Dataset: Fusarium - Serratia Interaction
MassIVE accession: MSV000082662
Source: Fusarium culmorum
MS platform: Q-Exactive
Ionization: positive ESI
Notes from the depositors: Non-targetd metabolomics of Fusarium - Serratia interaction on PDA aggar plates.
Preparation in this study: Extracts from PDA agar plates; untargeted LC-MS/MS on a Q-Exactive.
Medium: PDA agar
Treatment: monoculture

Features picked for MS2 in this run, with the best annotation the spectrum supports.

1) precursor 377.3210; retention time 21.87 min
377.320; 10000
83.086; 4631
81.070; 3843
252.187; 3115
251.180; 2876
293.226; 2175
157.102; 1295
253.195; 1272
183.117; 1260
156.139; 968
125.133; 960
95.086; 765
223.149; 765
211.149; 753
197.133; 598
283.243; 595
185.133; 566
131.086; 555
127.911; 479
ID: The ion is C28H41+. Class: Steroids and steroid derivatives. Estimated probability 0.94.
Possible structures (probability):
- CC(C)C(C)C=CC(C)C1CCC2C3=CC=C4C=CCCC4(C)C3=CCC21C as [M+H]+ (10%)
- 1alpha-hydroxyvitamin D2, C=C1C(=CC=C2CCCC3(C)C2CCC3C(C)C=CC(C)C(C)C)CC(O)CC1O as [M+H-2H2O]+ (3%)
- other (87%)
Assigned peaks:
- 377.320 precursor
- 293.226 C22H29+ loss of C6H12
- 283.243 C21H31+ loss of C7H10
- 253.195 C19H25+
- 252.187 C19H24+•
- 251.180 C19H23+
- 223.149 C17H19+
- 211.149 C16H19+
- 197.133 C15H17+
- 185.133 C14H17+
- 183.117 C14H15+
- 157.102 C12H13+
- 131.086 C10H11+
- 125.133 C9H17+
- 95.086 C7H11+
- 83.086 C6H11+
- 81.070 C6H9+

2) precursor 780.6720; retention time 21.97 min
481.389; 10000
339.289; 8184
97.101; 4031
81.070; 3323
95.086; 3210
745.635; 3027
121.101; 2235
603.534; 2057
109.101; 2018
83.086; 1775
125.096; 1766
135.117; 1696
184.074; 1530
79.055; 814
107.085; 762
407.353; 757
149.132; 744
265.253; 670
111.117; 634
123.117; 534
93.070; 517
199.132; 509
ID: Likely formula C47H86O7 ([M+NH4]+, ion C47H90NO7+). Class: Glycerolipids. Estimated probability 0.98.
Assigned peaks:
- 745.635 C47H85O6+ loss of H2O + NH3
- 603.534 C39H71O4+
- 481.389 C29H53O5+
- 407.353 C26H47O3+
- 339.289 C21H39O3+
- 265.253 C18H33O+
- 184.074 C9H12O4+•
- 149.132 C11H17+
- 135.117 C10H15+
- 125.096 C8H13O+
- 123.117 C9H15+
- 121.101 C9H13+
- 111.117 C8H15+
- 109.101 C8H13+
- 107.085 C8H11+
- 97.101 C7H13+
- 95.086 C7H11+
- 93.070 C7H9+
- 83.086 C6H11+
- 81.070 C6H9+
- 79.055 C6H7+

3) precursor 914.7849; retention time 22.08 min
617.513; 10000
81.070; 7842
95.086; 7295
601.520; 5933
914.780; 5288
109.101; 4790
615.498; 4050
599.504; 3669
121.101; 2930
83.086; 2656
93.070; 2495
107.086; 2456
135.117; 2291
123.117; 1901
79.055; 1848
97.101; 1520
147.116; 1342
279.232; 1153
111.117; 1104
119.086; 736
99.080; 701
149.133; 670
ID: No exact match. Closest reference: TG 53:4 ([M+NH4]+ 886.7858), shifted by +27.9949 (+CO). Ion C57H104NO7+, neutral C57H100O7. The scaffold is a hypothesis.
Assigned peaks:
- 914.780 precursor
- 615.498 C39H67O5+
- 601.520 C39H69O4+
- 599.504 C39H67O4+
- 279.232 C18H31O2+
- 149.133 C11H17+
- 147.116 C11H15+
- 135.117 C10H15+
- 123.117 C9H15+
- 121.101 C9H13+
- 119.086 C9H11+
- 111.117 C8H15+
- 109.101 C8H13+
- 107.086 C8H11+
- 97.101 C7H13+
- 95.086 C7H11+
- 93.070 C7H9+

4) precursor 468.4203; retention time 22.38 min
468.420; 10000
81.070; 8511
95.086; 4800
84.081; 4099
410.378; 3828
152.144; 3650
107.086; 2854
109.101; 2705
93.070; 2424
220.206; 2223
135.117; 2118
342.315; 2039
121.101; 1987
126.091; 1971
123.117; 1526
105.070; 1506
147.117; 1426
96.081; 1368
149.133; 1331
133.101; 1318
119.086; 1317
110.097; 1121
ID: Likely formula C32H53NO ([M+H]+, ion C32H54NO+). Estimated probability 0.86.
Assigned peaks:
- 468.420 precursor
- 410.378 C29H48N+ loss of C3H6O
- 342.315 C24H40N+
- 220.206 C15H26N+
- 152.144 C10H18N+
- 149.133 C11H17+
- 147.117 C11H15+
- 135.117 C10H15+
- 133.101 C10H13+
- 126.091 C7H12NO+
- 123.117 C9H15+
- 121.101 C9H13+
- 119.086 C9H11+
- 110.097 C7H12N+
- 109.101 C8H13+
- 107.086 C8H11+
- 105.070 C8H9+
- 96.081 C6H10N+
- 95.086 C7H11+
- 93.070 C7H9+
- 84.081 C5H10N+
- 81.070 C6H9+

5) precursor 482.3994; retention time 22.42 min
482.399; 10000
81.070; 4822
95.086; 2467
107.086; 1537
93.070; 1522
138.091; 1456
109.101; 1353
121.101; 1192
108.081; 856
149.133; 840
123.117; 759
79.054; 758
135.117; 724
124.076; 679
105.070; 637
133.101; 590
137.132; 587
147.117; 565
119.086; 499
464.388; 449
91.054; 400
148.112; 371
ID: Likely formula C32H51NO2 ([M+H]+, ion C32H52NO2+). Estimated probability 0.77.
Assigned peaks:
- 482.399 precursor
- 464.388 C32H50NO+ loss of H2O
- 149.133 C11H17+
- 148.112 C10H14N+
- 147.117 C11H15+
- 138.091 C8H12NO+
- 137.132 C10H17+
- 135.117 C10H15+
- 133.101 C10H13+
- 124.076 C7H10NO+
- 123.117 C9H15+
- 121.101 C9H13+
- 119.086 C9H11+
- 109.101 C8H13+
- 108.081 C7H10N+
- 107.086 C8H11+
- 105.070 C8H9+
- 95.086 C7H11+
- 93.070 C7H9+
- 91.054 C7H7+
- 81.070 C6H9+
- 79.054 C6H7+

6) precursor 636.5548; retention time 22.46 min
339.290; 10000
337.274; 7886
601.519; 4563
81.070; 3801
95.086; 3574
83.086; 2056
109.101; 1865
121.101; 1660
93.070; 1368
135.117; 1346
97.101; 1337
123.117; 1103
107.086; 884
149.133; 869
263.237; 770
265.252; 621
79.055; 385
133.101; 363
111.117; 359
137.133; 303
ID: Level 3: DG 18:1_18:2 | C39H70O5 | [M+NH4]+. Chain lengths come from the fragments; sn-positions and double-bond positions are open.
Assigned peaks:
- 601.519 C39H69O4+ loss of H2O + NH3
- 339.290 C21H39O3+
- 337.274 C21H37O3+
- 265.252 C18H33O+
- 263.237 C18H31O+
- 149.133 C11H17+
- 135.117 C10H15+
- 123.117 C9H15+
- 121.101 C9H13+
- 109.101 C8H13+
- 107.086 C8H11+
- 97.101 C7H13+
- 95.086 C7H11+
- 93.070 C7H9+
- 83.086 C6H11+
- 81.070 C6H9+

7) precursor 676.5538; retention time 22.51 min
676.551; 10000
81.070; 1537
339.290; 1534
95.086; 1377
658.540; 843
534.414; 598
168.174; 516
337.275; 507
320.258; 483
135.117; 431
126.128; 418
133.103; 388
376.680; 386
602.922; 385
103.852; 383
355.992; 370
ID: Best ion formula, uncertain: C41H74NO6+. Estimated probability 0.65.
Assigned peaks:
- 676.551 precursor
- 658.540 C41H72NO5+ loss of H2O
- 534.414 C32H56NO5+
- 339.290 C21H39O3+
- 337.275 C21H37O3+
- 320.258 C20H34NO2+
- 168.174 C11H22N+
- 135.117 C10H15+
- 95.086 C7H11+
- 81.070 C6H9+

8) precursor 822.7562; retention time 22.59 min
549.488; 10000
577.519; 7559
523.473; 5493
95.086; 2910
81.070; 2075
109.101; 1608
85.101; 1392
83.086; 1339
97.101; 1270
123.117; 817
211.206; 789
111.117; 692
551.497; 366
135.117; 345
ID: triacylglycerol; TG 48:1; C51H96O6; [M+NH4]+.
Assigned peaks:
- 577.519 C37H69O4+
- 549.488 C35H65O4+
- 523.473 C33H63O4+
- 211.206 C14H27O+
- 123.117 C9H15+
- 111.117 C8H15+
- 109.101 C8H13+
- 97.101 C7H13+
- 95.086 C7H11+
- 85.101 C6H13+
- 83.086 C6H11+
- 81.070 C6H9+

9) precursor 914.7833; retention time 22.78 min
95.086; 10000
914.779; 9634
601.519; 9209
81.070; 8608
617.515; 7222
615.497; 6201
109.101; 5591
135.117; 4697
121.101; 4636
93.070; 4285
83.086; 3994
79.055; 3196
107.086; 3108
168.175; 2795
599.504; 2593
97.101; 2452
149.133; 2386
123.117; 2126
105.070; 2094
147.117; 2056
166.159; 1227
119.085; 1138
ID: The ion is C57H104NO7+. Estimated probability 0.93.
Assigned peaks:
- 914.779 precursor
- 617.515 C39H69O5+
- 615.497 C39H67O5+
- 601.519 C39H69O4+
- 599.504 C39H67O4+
- 168.175 C11H22N+
- 166.159 C11H20N+
- 149.133 C11H17+
- 147.117 C11H15+
- 135.117 C10H15+
- 123.117 C9H15+
- 121.101 C9H13+
- 119.085 C9H11+
- 109.101 C8H13+
- 107.086 C8H11+
- 105.070 C8H9+
- 97.101 C7H13+
- 95.086 C7H11+
- 93.070 C7H9+
- 83.086 C6H11+
- 81.070 C6H9+
- 79.055 C6H7+
